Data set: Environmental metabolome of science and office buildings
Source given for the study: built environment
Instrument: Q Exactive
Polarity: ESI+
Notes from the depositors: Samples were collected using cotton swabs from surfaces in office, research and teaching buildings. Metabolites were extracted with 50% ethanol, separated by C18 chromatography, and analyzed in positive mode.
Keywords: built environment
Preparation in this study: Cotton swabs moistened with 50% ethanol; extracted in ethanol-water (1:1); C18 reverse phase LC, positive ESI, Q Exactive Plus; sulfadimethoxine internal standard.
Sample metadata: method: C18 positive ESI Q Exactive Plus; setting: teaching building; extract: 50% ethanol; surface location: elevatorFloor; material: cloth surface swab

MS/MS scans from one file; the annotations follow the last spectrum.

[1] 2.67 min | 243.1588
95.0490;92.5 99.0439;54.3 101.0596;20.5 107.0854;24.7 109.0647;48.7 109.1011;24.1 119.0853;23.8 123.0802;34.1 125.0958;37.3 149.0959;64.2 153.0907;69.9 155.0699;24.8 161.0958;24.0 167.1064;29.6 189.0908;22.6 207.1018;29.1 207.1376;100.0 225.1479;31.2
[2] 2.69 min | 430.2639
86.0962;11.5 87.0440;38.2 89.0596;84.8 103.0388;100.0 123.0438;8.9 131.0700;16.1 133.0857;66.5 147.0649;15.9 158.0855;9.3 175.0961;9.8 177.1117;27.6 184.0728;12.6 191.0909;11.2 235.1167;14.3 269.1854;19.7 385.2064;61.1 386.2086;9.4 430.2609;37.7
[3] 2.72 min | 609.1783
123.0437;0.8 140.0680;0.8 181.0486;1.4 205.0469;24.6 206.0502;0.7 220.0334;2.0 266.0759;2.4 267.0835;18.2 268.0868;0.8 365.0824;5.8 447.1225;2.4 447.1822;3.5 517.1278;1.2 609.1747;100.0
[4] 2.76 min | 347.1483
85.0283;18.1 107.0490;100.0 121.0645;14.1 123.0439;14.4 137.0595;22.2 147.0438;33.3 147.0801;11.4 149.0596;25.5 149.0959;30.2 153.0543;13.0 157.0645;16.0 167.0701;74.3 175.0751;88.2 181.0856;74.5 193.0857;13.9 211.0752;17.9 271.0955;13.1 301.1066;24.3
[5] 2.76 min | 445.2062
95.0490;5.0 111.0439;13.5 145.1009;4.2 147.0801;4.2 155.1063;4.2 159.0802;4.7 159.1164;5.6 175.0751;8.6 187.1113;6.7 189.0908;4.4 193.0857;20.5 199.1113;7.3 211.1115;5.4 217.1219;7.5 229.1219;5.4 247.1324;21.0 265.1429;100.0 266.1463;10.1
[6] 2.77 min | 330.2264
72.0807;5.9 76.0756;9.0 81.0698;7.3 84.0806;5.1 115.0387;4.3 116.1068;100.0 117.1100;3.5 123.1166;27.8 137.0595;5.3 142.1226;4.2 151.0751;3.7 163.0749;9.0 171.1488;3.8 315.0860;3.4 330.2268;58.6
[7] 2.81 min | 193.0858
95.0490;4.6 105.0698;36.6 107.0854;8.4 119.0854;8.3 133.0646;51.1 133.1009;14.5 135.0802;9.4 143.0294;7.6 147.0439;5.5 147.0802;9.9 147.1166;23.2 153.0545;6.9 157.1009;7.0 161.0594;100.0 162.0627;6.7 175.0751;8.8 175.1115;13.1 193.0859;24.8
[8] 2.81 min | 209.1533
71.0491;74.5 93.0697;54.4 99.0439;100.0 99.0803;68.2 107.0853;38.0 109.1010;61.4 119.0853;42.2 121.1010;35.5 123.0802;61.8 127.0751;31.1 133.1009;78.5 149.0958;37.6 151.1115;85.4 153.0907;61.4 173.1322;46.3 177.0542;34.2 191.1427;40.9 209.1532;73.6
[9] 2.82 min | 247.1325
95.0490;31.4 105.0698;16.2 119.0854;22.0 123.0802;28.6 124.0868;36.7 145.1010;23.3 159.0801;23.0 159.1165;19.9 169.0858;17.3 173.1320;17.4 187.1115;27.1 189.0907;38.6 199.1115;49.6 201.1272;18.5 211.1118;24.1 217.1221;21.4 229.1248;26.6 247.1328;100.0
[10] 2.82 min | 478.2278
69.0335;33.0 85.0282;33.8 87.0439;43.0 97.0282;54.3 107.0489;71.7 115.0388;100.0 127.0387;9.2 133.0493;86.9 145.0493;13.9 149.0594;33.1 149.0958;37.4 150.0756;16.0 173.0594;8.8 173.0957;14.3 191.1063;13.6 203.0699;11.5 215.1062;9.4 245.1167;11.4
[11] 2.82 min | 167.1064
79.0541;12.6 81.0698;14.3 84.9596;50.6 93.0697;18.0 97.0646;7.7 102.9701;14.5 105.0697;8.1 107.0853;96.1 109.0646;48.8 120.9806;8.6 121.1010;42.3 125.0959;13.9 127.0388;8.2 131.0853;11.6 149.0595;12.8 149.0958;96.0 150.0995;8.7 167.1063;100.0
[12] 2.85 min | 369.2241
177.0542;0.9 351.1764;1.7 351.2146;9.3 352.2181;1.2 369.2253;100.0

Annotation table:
1 (243.1588): Ion formula C13H23O4+; adduct and structure open. Another ion of the same compound would help confirm this. Confidence 0.97.
2 (430.2639): Main product ions: 385.2064 C16H33O10+, 177.1117 C8H17O4+, 133.0857 C6H13O3+, 103.0388 C4H7O3+, 89.0596 C4H9O2+, 87.0440 C4H7O2+. Likely formula C18H36O10 ([M+NH4]+, ion C18H40NO10+). Confidence 0.92.
Ranked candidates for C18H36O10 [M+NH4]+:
  CCOC(=O)COCCOCCOCCOCCOCCOCCOCCO, p=0.35
  COC(=O)CCOCCOCCOCCOCCOCCOCCOCCO, p=0.13
  other, p=0.52
3 (609.1783): Main product ions: 267.0835 C11H16NaO6+, 205.0469 C9H10NaO4+, 181.0486 C9H9O4+. Likely formula C26H34O15 ([M+Na]+, ion C26H34NaO15+). Confidence 0.96.
Ranked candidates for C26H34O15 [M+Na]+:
  COc1cc(C(=O)OCC2OC(OC(CO)C(O)c3cc(OC)c(O)c(OC)c3)C(O)C(O)C2O)cc(OC)c1O, p=0.31
  COc1cc(C(=O)OCC2OC(Oc3c(OC)cc(C(O)C(O)CO)cc3OC)C(O)C(O)C2O)cc(OC)c1O (in silico), p=0.11
  other, p=0.58
4 (347.1483): Fragment formulas: 175.0751 C11H11O2+, 107.0490 C7H7O+. Ion formula C19H23O6+; adduct and structure open. Confidence 1.00.
5 (445.2062): Losses: C6H12O6 (a hexose) to 265.1429. Level 2: C21H32O10 | [M+H]+ | CC(C=CC1(O)C2(C)COC1(C)CC(OC1OC(CO)C(O)C(O)C1O)C2)=CC(=O)O Regioisomers cannot be ruled out by MS2.
6 (330.2264): Likely formula C17H31NO5 ([M+H]+, ion C17H32NO5+).
Ranked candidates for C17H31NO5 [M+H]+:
  COCCN1C(C)(C)CC(OC(=O)CCCC(=O)O)CC1(C)C (in silico), p=0.09
  COCCN1C(C)(C)CC(OC(=O)CCC(=O)OC)CC1(C)C (in silico), p=0.06
  other, p=0.85
7 (193.0858): Main product ions: 161.0594 C10H9O2+, 147.0802 C10H11O+, 133.0646 C9H9O+, 105.0698 C8H9+. Ion formula C11H13O3+; adduct and structure open. Confidence 1.00.
8 (209.1533): Ion formula C13H21O2+; adduct and structure open. Confidence 1.00.
9 (247.1325): Ion formula C15H19O3+; adduct and structure open.
10 (478.2278): Main product ions: 133.0493 C5H9O4+, 115.0388 C5H7O3+. Level 2: C21H32O11 | [M+NH4]+ | CC(CCc1ccc(O)cc1)OC1OC(COC2OCC(O)(CO)C2O)C(O)C(O)C1O Isomers are not excluded.
11 (167.1064): Main product ions: 149.0958 C10H13O+, 121.1010 C9H13+, 109.0646 C7H9O+, 107.0853 C8H11+. Ion formula C10H15O2+; adduct and structure open. Confidence 1.00.
12 (369.2241): Likely formula C18H34O6 ([M+Na]+, ion C18H34NaO6+). Confidence 0.97.
